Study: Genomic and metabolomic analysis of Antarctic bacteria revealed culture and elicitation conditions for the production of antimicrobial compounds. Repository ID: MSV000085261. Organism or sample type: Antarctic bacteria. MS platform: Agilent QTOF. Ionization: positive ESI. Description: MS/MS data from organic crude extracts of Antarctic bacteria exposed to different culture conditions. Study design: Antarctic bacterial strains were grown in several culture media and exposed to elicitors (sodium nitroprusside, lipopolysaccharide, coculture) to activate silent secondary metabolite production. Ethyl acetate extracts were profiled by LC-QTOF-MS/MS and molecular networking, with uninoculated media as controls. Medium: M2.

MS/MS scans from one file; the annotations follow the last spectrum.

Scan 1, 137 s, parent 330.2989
{"mz_array": [55.0524, 56.0484, 57.0323, 57.0692, 58.0634, 70.0660, 71.0661, 87.0429, 91.0538, 92.0504, 97.0461, 106.0624, 117.0524, 128.0533, 132.0795, 152.9352, 202.0719, 204.0326, 241.0829, 270.1217], "intensity_array": [57, 296, 134, 157, 28, 824, 75, 999, 43, 65, 39, 160, 115, 35, 49, 88, 82, 58, 91, 21], "annotation": ["C4H7+", "C3H6N+", "C3H5O+", "C4H9+", "", "C4H8N+", "", "C4H7O2+", "C7H7+", "C6H6N+", "", "", "", "", "", "", "", "", "", ""]}
Scan 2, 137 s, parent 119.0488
{"mz_array": [50.0152, 51.0223, 62.0142, 63.0206, 73.0062, 74.0143], "intensity_array": [933, 712, 999, 249, 289, 211], "annotation": ["", "C4H3+ (C4H4O lost)", "", "", "", ""]}
Scan 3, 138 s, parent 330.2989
{"mz_array": [55.0165, 55.0527, 56.0480, 57.0704, 58.0644, 68.0478, 70.0639, 74.0589, 77.0375, 78.0450, 84.0768, 87.0446, 88.0743, 91.0499, 102.0303, 129.0608, 141.0567, 145.0690, 228.0782, 306.8130], "intensity_array": [137, 261, 300, 999, 262, 353, 860, 137, 64, 410, 48, 785, 334, 596, 211, 177, 211, 246, 73, 30], "annotation": ["C3H3O+", "C4H7+", "C3H6N+", "C4H9+", "C3H8N+", "C4H6N+", "C4H8N+", "C3H8NO+", "C6H5+", "", "", "C4H7O2+", "C4H10NO+", "", "", "", "", "", "", ""]}
Scan 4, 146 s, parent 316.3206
{"mz_array": [55.0396, 55.0535, 57.0691, 58.0761, 68.0443, 69.0491, 69.0716, 81.0456, 245.0959], "intensity_array": [111, 384, 999, 267, 48, 64, 142, 67, 70], "annotation": ["", "C4H7+", "C4H9+", "", "", "", "", "", ""]}
Scan 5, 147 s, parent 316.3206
{"mz_array": [55.0527, 55.0653, 56.9047, 57.0692, 59.0716, 69.0550, 70.0640, 88.0742, 204.0617, 205.8837], "intensity_array": [288, 40, 37, 999, 349, 431, 710, 357, 53, 37], "annotation": ["C4H7+", "", "", "C4H9+", "", "", "C4H8N+", "C4H10NO+", "", ""]}

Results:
1 (330.2989): Ion formula C19H40NO3+; adduct and structure open.
2 (119.0488): Ion formula C8H7O+; adduct and structure open. Confidence 1.00.
3 (330.2989): Ion formula C19H40NO3+; adduct and structure open.
4 (316.3206): Ion formula C19H42NO2+; adduct and structure open. Confidence 0.96.
5 (316.3206): Ion formula C19H42NO2+; adduct and structure open. Confidence 1.00.
